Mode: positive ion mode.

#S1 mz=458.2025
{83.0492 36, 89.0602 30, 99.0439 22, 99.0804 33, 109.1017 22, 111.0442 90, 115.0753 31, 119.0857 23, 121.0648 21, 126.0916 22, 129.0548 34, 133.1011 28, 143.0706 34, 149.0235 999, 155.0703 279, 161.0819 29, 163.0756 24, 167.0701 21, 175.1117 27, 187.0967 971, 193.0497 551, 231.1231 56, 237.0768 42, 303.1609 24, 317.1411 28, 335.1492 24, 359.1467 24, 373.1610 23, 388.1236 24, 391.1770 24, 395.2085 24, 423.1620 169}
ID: Ion C21H32NO10+, likely [M+NH4]+ of C21H28O10; structure open. Likely class: Carboxylic acids and derivatives. It comes off at 7.8 min.
Assigned peaks: 111.0442 C6H7O2+; 149.0235 C8H5O3+; 155.0703 C8H11O3+; 187.0967 C9H15O4+; 193.0497 C10H9O4+; 231.1231 C11H19O5+; 237.0768 C12H13O5+

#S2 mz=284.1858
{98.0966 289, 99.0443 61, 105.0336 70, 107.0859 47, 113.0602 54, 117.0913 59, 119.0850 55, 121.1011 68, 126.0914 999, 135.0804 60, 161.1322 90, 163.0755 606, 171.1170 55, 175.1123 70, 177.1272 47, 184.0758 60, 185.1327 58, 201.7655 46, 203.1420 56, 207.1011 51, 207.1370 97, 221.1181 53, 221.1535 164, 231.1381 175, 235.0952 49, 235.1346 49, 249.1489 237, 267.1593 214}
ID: Ion formula C15H26NO4+; adduct and structure open. It comes off at 7.9 min.
Assigned peaks: 99.0443 C5H7O2+; 105.0336 C7H5O+; 107.0859 C8H11+; 113.0602 C6H9O2+; 117.0913 C6H13O2+; 119.0850 C9H11+; 121.1011 C9H13+; 135.0804 C9H11O+; 161.1322 C12H17+; 171.1170 C13H15+; 175.1123 C12H15O+; 177.1272 C12H17O+; 185.1327 C14H17+; 207.1011 C12H15O3+; 221.1181 C13H17O3+; 221.1535 C14H21O2+; 231.1381 C15H19O2+; 249.1489 C15H21O3+; 267.1593 C15H23O4+

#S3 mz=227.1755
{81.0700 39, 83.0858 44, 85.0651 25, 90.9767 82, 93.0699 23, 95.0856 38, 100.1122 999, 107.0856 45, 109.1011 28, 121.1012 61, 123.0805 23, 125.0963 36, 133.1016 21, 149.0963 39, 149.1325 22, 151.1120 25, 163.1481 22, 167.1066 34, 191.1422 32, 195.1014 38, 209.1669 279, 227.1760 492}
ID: Ion formula C12H23N2O2+; adduct and structure open. It comes off at 7.8 min.
Assigned peaks: 83.0858 C6H11+; 100.1122 C6H14N+; 107.0856 C8H11+; 121.1012 C9H13+; 227.1760 C12H23N2O2+ (precursor)

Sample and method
Source given for the study: environmental samples
MS platform: Q Exactive
Material: reef water dissolved organic matter
Setting: coral reef
Project: Moorea2021 Diel PearlJam Recharge
